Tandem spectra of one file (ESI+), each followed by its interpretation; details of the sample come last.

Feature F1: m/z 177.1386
74.0465 (5)
77.0241 (4)
91.0545 (6) (C7H7+ (C4H10N2 lost))
119.0497 (19)
134.0961 (38) (C9H12N+ (C2H5N lost))
177.1381 (100) (C11H17N2+ precursor)
Assignment: Ion formula C11H17N2+; adduct and structure open. Estimated probability 1.00. Retention 90 s.
Ranked candidates for C11H16N2 [M+H]+: 1-methyl-3-phenylpiperazine, CN1CCNC(c2ccccc2)C1 (15%) | 1-(3-Methylphenyl)piperazine, Cc1cccc(N2CCNCC2)c1 (10%) | 1-(4-methylphenyl)piperazine, Cc1ccc(N2CCNCC2)cc1 (3%) | other (72%)

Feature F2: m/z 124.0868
64.9275 (1)
67.0547 (1) (C5H7+ (CH3N3 lost))
79.0544 (1)
81.0701 (2)
83.0604 (6) (C4H7N2+ (C2H3N lost))
84.0444 (3)
84.0558 (1) (C3H6N3+ (C3H4 lost))
100.0242 (1)
102.0221 (1)
106.0650 (3)
107.0603 (4) (C6H7N2+ (NH3 lost))
119.9507 (1)
124.0868 (100) (C6H10N3+ precursor)
Assignment: Ion formula C6H10N3+; adduct and structure open. Likely class: Diazines. Estimated probability 1.00. Retention 127 s.

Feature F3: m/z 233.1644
56.9575 (4)
64.8931 (3)
69.9600 (3)
109.0419 (4)
116.8910 (3)
138.8845 (3)
148.1121 (21) (C10H14N+ (C4H7NO lost))
162.1282 (5) (C11H16N+ (C3H5NO lost))
174.1278 (27) (C12H16N+ (C2H5NO lost))
233.1646 (100) (C14H21N2O+ precursor)
Assignment: Ion formula C14H21N2O+; adduct and structure open. Estimated probability 0.99. Retention 135 s.

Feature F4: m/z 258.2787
58.0655 (16) (C3H8N+)
119.9277 (3)
154.1263 (3)
207.8749 (4)
251.2964 (3)
258.2787 (100) (C16H36NO+ precursor)
Assignment: Ion formula C16H36NO+; adduct and structure open. Estimated probability 0.95. Retention 143 s.

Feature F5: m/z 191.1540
51.0329 (2)
58.0655 (3)
121.1013 (3)
133.0655 (2)
134.0964 (9) (C9H12N+ (C3H7N lost))
135.1167 (5) (C10H15+ (C2H4N2 lost))
148.1118 (96) (C10H14N+ (C2H5N lost))
150.1017 (3)
167.9506 (4)
174.1283 (15) (C12H16N+ (NH3 lost))
191.1541 (100) (C12H19N2+ precursor)
Assignment: C12H19N2+; most likely C12H18N2 as [M+H]+. No structure assigned. Estimated probability 0.89. Retention 145 s.

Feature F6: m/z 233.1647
57.0700 (1) (C4H9+)
148.1120 (17) (C10H14N+ (C4H7NO lost))
162.1281 (4) (C11H16N+ (C3H5NO lost))
174.1275 (28) (C12H16N+ (C2H5NO lost))
176.1437 (3) (C12H18N+ (C2H3NO lost))
188.1428 (2) (C13H18N+ (CH3NO lost))
190.1599 (2) (C13H20N+ (HNCO lost))
216.1749 (2)
233.1653 (100) (C14H21N2O+ precursor)
Assignment: C14H21N2O+; most likely C14H20N2O as [M+H]+. No structure assigned. Estimated probability 0.80. Retention 145 s.

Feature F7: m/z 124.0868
72.9374 (1)
79.0543 (2)
81.0701 (1)
83.0604 (6) (C4H7N2+ (C2H3N lost))
84.0445 (1)
84.0557 (1) (C3H6N3+ (C3H4 lost))
106.0651 (3)
107.0603 (4) (C6H7N2+ (NH3 lost))
116.9718 (3)
124.0869 (100) (C6H10N3+ precursor)
Assignment: Ion formula C6H10N3+; adduct and structure open. Likely class: Diazines. Estimated probability 1.00. Retention 149 s.

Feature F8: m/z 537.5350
256.8675 (4)
268.2527 (4)
281.2935 (32)
282.2784 (100) (C18H36NO+)
299.3052 (27) (C18H39N2O+)
416.9512 (5)
Assignment: C34H69N2O2+; most likely C34H68N2O2 as [M+H]+. No structure assigned. Likely class: Fatty Acyls. Estimated probability 0.99. Retention 157 s.
Ranked candidates for C34H68N2O2 [M+H]+: N-[2-(hexadecanoylamino)ethyl]hexadecanamide, CCCCCCCCCCCCCCCC(=O)NCCNC(=O)CCCCCCCCCCCCCCC (57%) | 2-hexyl-N-[2-(2-hexyldecanoylamino)ethyl]decanamide, CCCCCCCCC(CCCCCC)C(=O)NCCNC(=O)C(CCCCCC)CCCCCCCC (4%) | other (39%)

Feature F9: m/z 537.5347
106.9115 (1)
208.1384 (2)
268.8905 (1)
281.2944 (27) (C18H37N2+)
282.2784 (100) (C18H36NO+)
283.2827 (10)
299.3047 (19) (C18H39N2O+)
475.1230 (2)
533.7578 (2)
Assignment: C34H69N2O2+; most likely C34H68N2O2 as [M+H]+. No structure assigned. Estimated probability 1.00. Retention 167 s.
Ranked candidates for C34H68N2O2 [M+H]+: N-[2-(hexadecanoylamino)ethyl]hexadecanamide, CCCCCCCCCCCCCCCC(=O)NCCNC(=O)CCCCCCCCCCCCCCC (58%) | other (42%)

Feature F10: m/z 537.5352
91.8953 (2)
99.8727 (3)
149.1800 (3)
201.1050 (3)
246.1845 (2)
281.2937 (24) (C18H37N2+)
282.2784 (100) (C18H36NO+)
282.3070 (5)
283.2811 (4)
299.3058 (15) (C18H39N2O+)
334.0874 (3)
Assignment: C34H69N2O2+; most likely C34H68N2O2 as [M+H]+. No structure assigned. Likely class: Fatty Acyls. Estimated probability 0.98. Retention 188 s.
Ranked candidates for C34H68N2O2 [M+H]+: N-[2-(hexadecanoylamino)ethyl]hexadecanamide, CCCCCCCCCCCCCCCC(=O)NCCNC(=O)CCCCCCCCCCCCCCC (57%) | other (43%)

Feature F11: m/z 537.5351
201.8419 (6)
281.2949 (35) (C18H37N2+)
282.2781 (100) (C18H36NO+)
299.3049 (25) (C18H39N2O+)
483.2493 (6)
486.6971 (8)
Assignment: C34H69N2O2+; most likely C34H68N2O2 as [M+H]+. No structure assigned. Likely class: Fatty Acyls. Estimated probability 0.98. Retention 218 s.
Ranked candidates for C34H68N2O2 [M+H]+: N-[2-(hexadecanoylamino)ethyl]hexadecanamide, CCCCCCCCCCCCCCCC(=O)NCCNC(=O)CCCCCCCCCCCCCCC (56%) | 2-hexyl-N-[2-(2-hexyldecanoylamino)ethyl]decanamide, CCCCCCCCC(CCCCCC)C(=O)NCCNC(=O)C(CCCCCC)CCCCCCCC (4%) | other (40%)

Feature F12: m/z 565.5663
61.0768 (1)
281.2947 (35) (C18H37N2+)
282.2784 (100) (C18H36NO+)
283.2818 (12)
299.3050 (24) (C18H39N2O+)
300.3084 (3)
309.3257 (30) (C20H41N2+)
310.3093 (97) (C20H40NO+)
311.3138 (12)
327.3365 (24) (C20H43N2O+)
328.3400 (2)
565.5669 (7) (C36H73N2O2+ precursor)
Assignment: C36H73N2O2+; most likely C36H72N2O2 as [M+H]+. No structure assigned. Likely class: Fatty Acyls. Estimated probability 0.99. Retention 225 s.
Ranked candidates for C36H72N2O2 [M+H]+: N-[2-(hexadecanoylamino)ethyl]octadecanamide, CCCCCCCCCCCCCCCCCC(=O)NCCNC(=O)CCCCCCCCCCCCCCC (56%) | other (44%)

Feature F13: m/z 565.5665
57.0705 (1)
61.0034 (1)
68.0501 (1)
170.9130 (1)
266.7609 (1)
281.2943 (32) (C18H37N2+)
282.2785 (100) (C18H36NO+)
283.2828 (10)
296.0118 (1)
299.3057 (16) (C18H39N2O+)
303.1411 (2)
309.3258 (28) (C20H41N2+)
310.3095 (91) (C20H40NO+)
311.3122 (12)
327.3368 (21) (C20H43N2O+)
565.5667 (2) (C36H73N2O2+ precursor)
Assignment: C36H73N2O2+; most likely C36H72N2O2 as [M+H]+. No structure assigned. Likely class: Fatty Acyls. Estimated probability 0.99. Retention 235 s.
Ranked candidates for C36H72N2O2 [M+H]+: N-[2-(hexadecanoylamino)ethyl]octadecanamide, CCCCCCCCCCCCCCCCCC(=O)NCCNC(=O)CCCCCCCCCCCCCCC (56%) | other (44%)

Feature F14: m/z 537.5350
64.9849 (5)
281.2945 (30) (C18H37N2+)
282.2784 (100) (C18H36NO+)
283.2830 (7)
299.3051 (23) (C18H39N2O+)
335.0499 (6)
Assignment: C34H69N2O2+; most likely C34H68N2O2 as [M+H]+. No structure assigned. Estimated probability 1.00. Retention 239 s.
Ranked candidates for C34H68N2O2 [M+H]+: N-[2-(hexadecanoylamino)ethyl]hexadecanamide, CCCCCCCCCCCCCCCC(=O)NCCNC(=O)CCCCCCCCCCCCCCC (58%) | other (42%)

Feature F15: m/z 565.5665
96.0699 (4)
188.9834 (4)
281.2951 (27) (C18H37N2+)
282.2783 (82) (C18H36NO+)
283.2830 (8)
299.3042 (8) (C18H39N2O+)
300.3079 (4)
309.3247 (20)
310.3097 (100) (C20H40NO+)
311.3136 (8)
327.3358 (18) (C20H43N2O+)
Assignment: C36H73N2O2+; most likely C36H72N2O2 as [M+H]+. No structure assigned. Likely class: Fatty Acyls. Estimated probability 0.99. Retention 256 s.
Ranked candidates for C36H72N2O2 [M+H]+: N-[2-(hexadecanoylamino)ethyl]octadecanamide, CCCCCCCCCCCCCCCCCC(=O)NCCNC(=O)CCCCCCCCCCCCCCC (56%) | other (44%)

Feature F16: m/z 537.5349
76.9768 (6)
281.2944 (34) (C18H37N2+)
282.2779 (100) (C18H36NO+)
282.3027 (7)
299.3045 (13) (C18H39N2O+)
312.1328 (6)
Assignment: C34H69N2O2+; most likely C34H68N2O2 as [M+H]+. No structure assigned. Estimated probability 0.98. Retention 269 s.
Ranked candidates for C34H68N2O2 [M+H]+: N-[2-(hexadecanoylamino)ethyl]hexadecanamide, CCCCCCCCCCCCCCCC(=O)NCCNC(=O)CCCCCCCCCCCCCCC (56%) | 2-hexyl-N-[2-(2-hexyldecanoylamino)ethyl]decanamide, CCCCCCCCC(CCCCCC)C(=O)NCCNC(=O)C(CCCCCC)CCCCCCCC (4%) | other (40%)

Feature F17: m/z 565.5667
70.0178 (6)
174.8762 (6)
281.2953 (37) (C18H37N2+)
282.2782 (90) (C18H36NO+)
299.3050 (23) (C18H39N2O+)
307.1183 (7)
309.3257 (25) (C20H41N2+)
310.3101 (100) (C20H40NO+)
327.3379 (12) (C20H43N2O+)
354.7719 (6)
420.7927 (7)
Assignment: C36H73N2O2+; most likely C36H72N2O2 as [M+H]+. No structure assigned. Likely class: Fatty Acyls. Estimated probability 0.98. Retention 276 s.
Ranked candidates for C36H72N2O2 [M+H]+: N-[2-(hexadecanoylamino)ethyl]octadecanamide, CCCCCCCCCCCCCCCCCC(=O)NCCNC(=O)CCCCCCCCCCCCCCC (55%) | other (45%)

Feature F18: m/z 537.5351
66.8958 (4)
78.0539 (3)
281.2950 (25) (C18H37N2+)
282.2786 (100) (C18H36NO+)
283.2831 (7)
299.3052 (15) (C18H39N2O+)
420.5132 (4)
447.9893 (4)
481.7697 (4)
Assignment: C34H69N2O2+; most likely C34H68N2O2 as [M+H]+. No structure assigned. Estimated probability 0.99. Retention 280 s.
Ranked candidates for C34H68N2O2 [M+H]+: N-[2-(hexadecanoylamino)ethyl]hexadecanamide, CCCCCCCCCCCCCCCC(=O)NCCNC(=O)CCCCCCCCCCCCCCC (57%) | other (43%)

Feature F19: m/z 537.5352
74.9175 (6)
87.0249 (6)
149.1916 (6)
281.2950 (35) (C18H37N2+)
282.2784 (100) (C18H36NO+)
283.2830 (7)
299.3054 (25) (C18H39N2O+)
508.7854 (7)
Assignment: C34H69N2O2+; most likely C34H68N2O2 as [M+H]+. No structure assigned. Likely class: Fatty Acyls. Estimated probability 0.98. Retention 290 s.
Ranked candidates for C34H68N2O2 [M+H]+: N-[2-(hexadecanoylamino)ethyl]hexadecanamide, CCCCCCCCCCCCCCCC(=O)NCCNC(=O)CCCCCCCCCCCCCCC (57%) | other (43%)

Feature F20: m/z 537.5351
281.2947 (25) (C18H37N2+)
282.2784 (100) (C18H36NO+)
283.2823 (9)
299.3048 (15) (C18H39N2O+)
300.3088 (1)
339.1237 (1)
Assignment: C34H69N2O2+; most likely C34H68N2O2 as [M+H]+. No structure assigned. Likely class: Fatty Acyls. Estimated probability 1.00. Retention 300 s.
Ranked candidates for C34H68N2O2 [M+H]+: N-[2-(hexadecanoylamino)ethyl]hexadecanamide, CCCCCCCCCCCCCCCC(=O)NCCNC(=O)CCCCCCCCCCCCCCC (58%) | other (42%)

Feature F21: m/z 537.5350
254.2477 (1)
281.2947 (33) (C18H37N2+)
282.2784 (100) (C18H36NO+)
283.2821 (10)
299.3051 (26) (C18H39N2O+)
300.3083 (2)
537.5358 (3) (C34H69N2O2+ precursor)
Assignment: C34H69N2O2+; most likely C34H68N2O2 as [M+H]+. No structure assigned. Likely class: Fatty Acyls. Estimated probability 1.00. Retention 310 s.
Ranked candidates for C34H68N2O2 [M+H]+: N-[2-(hexadecanoylamino)ethyl]hexadecanamide, CCCCCCCCCCCCCCCC(=O)NCCNC(=O)CCCCCCCCCCCCCCC (58%) | other (42%)

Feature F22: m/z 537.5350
52.0123 (2)
73.1048 (2)
76.0545 (2)
130.9568 (2)
281.2952 (31) (C18H37N2+)
282.2786 (100) (C18H36NO+)
283.2823 (11)
299.3054 (23) (C18H39N2O+)
300.3095 (2)
321.9100 (2)
Assignment: C34H69N2O2+; most likely C34H68N2O2 as [M+H]+. No structure assigned. Likely class: Fatty Acyls. Estimated probability 1.00. Retention 321 s.
Ranked candidates for C34H68N2O2 [M+H]+: N-[2-(hexadecanoylamino)ethyl]hexadecanamide, CCCCCCCCCCCCCCCC(=O)NCCNC(=O)CCCCCCCCCCCCCCC (58%) | other (42%)

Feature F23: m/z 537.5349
62.9963 (2)
75.9343 (2)
81.0707 (2)
281.2946 (25) (C18H37N2+)
282.2784 (100) (C18H36NO+)
282.3066 (4)
283.2831 (12)
299.3045 (25) (C18H39N2O+)
537.5344 (3) (C34H69N2O2+ precursor)
Assignment: C34H69N2O2+; most likely C34H68N2O2 as [M+H]+. No structure assigned. Likely class: Fatty Acyls. Estimated probability 1.00. Retention 331 s.
Ranked candidates for C34H68N2O2 [M+H]+: N-[2-(hexadecanoylamino)ethyl]hexadecanamide, CCCCCCCCCCCCCCCC(=O)NCCNC(=O)CCCCCCCCCCCCCCC (58%) | other (42%)

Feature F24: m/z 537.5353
72.9202 (2)
118.9766 (2)
153.0769 (3)
164.8324 (3)
197.9803 (3)
222.2500 (3)
281.2951 (35) (C18H37N2+)
282.2784 (100) (C18H36NO+)
283.2826 (6)
299.3052 (31) (C18H39N2O+)
498.7234 (3)
Assignment: C34H69N2O2+; most likely C34H68N2O2 as [M+H]+. No structure assigned. Likely class: Fatty Acyls. Estimated probability 0.99. Retention 341 s.
Ranked candidates for C34H68N2O2 [M+H]+: N-[2-(hexadecanoylamino)ethyl]hexadecanamide, CCCCCCCCCCCCCCCC(=O)NCCNC(=O)CCCCCCCCCCCCCCC (57%) | other (43%)

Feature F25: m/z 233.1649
136.0656 (2)
148.1122 (17) (C10H14N+ (C4H7NO lost))
162.1272 (4) (C11H16N+ (C3H5NO lost))
174.1272 (20) (C12H16N+ (C2H5NO lost))
190.1592 (3) (C13H20N+ (HNCO lost))
233.1647 (100) (C14H21N2O+ precursor)
Assignment: Ion formula C14H21N2O+; adduct and structure open. Estimated probability 0.99. Retention 368 s.

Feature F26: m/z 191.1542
52.0699 (2)
133.0654 (3)
134.0963 (6) (C9H12N+ (C3H7N lost))
148.1119 (66) (C10H14N+ (C2H5N lost))
174.1279 (14) (C12H16N+ (NH3 lost))
191.1539 (100) (C12H19N2+ precursor)
Assignment: C12H19N2+; most likely C12H18N2 as [M+H]+. No structure assigned. Estimated probability 0.90. Retention 378 s.

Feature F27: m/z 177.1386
58.0655 (3) (C3H8N+)
119.0489 (4)
128.9512 (3)
134.0964 (32) (C9H12N+ (C2H5N lost))
156.8513 (3)
177.1384 (100) (C11H17N2+ precursor)
Assignment: C11H17N2+; most likely C11H16N2 as [M+H]+. No structure assigned. Estimated probability 0.91. Retention 396 s.
Ranked candidates for C11H16N2 [M+H]+: 1-(3-Methylphenyl)piperazine, Cc1cccc(N2CCNCC2)c1 (18%) | Ortho-Methylphenylpiperazine, Cc1ccccc1N1CCNCC1 (3%) | 1-methyl-4-(pyrrol-1-ylmethyl)-3,6-dihydro-2H-pyridine, CN1CC=C(Cn2cccc2)CC1 (3%) | other (76%)

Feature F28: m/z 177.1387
50.8998 (5)
119.0491 (18)
134.0963 (39) (C9H12N+ (C2H5N lost))
154.9283 (5)
177.1383 (100) (C11H17N2+ precursor)
Assignment: C11H17N2+; most likely C11H16N2 as [M+H]+. No structure assigned. Estimated probability 0.90. Retention 428 s.
Ranked candidates for C11H16N2 [M+H]+: 1-(3-Methylphenyl)piperazine, Cc1cccc(N2CCNCC2)c1 (18%) | Ortho-Methylphenylpiperazine, Cc1ccccc1N1CCNCC1 (4%) | other (78%)

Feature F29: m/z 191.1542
58.0653 (4) (C3H8N+)
128.9796 (4)
148.1119 (59) (C10H14N+ (C2H5N lost))
150.9360 (5)
167.9507 (5)
168.9455 (7)
191.1540 (100) (C12H19N2+ precursor)
Assignment: C12H19N2+; most likely C12H18N2 as [M+H]+. No structure assigned. Estimated probability 0.94. Retention 606 s.
Ranked candidates for C12H18N2 [M+H]+: 1-(2,3-dimethylphenyl)piperazine, Cc1cccc(N2CCNCC2)c1C (10%) | 1-(2,4-dimethylphenyl)piperazine, Cc1ccc(N2CCNCC2)c(C)c1 (10%) | 1-(3,4-dimethylphenyl)piperazine, Cc1ccc(N2CCNCC2)cc1C (6%) | other (74%)

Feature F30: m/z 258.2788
53.9854 (3)
57.0704 (4) (C4H9+)
58.0657 (7) (C3H8N+)
61.0362 (4)
258.2787 (100) (C16H36NO+ precursor)
Assignment: Ion formula C16H36NO+; adduct and structure open. Estimated probability 0.99. Retention 624 s.

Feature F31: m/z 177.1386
58.0655 (1) (C3H8N+)
70.9421 (2)
87.9578 (1)
88.9525 (2)
111.9682 (5)
119.0491 (2)
129.9793 (1)
134.0963 (32) (C9H12N+ (C2H5N lost))
135.1168 (1)
136.9627 (1)
153.9369 (2)
154.9743 (7)
160.1115 (1)
177.1384 (100) (C11H17N2+ precursor)
Assignment: Ion formula C11H17N2+; adduct and structure open. This ion alone may not settle the call. Estimated probability 0.90. Retention 625 s.

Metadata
Mass spectrometer: Q Exactive
Method: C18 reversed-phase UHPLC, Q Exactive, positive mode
Run type: blank
Study: SEED - Rat Cecum
Tags: SEED, CMI, rat, cecum
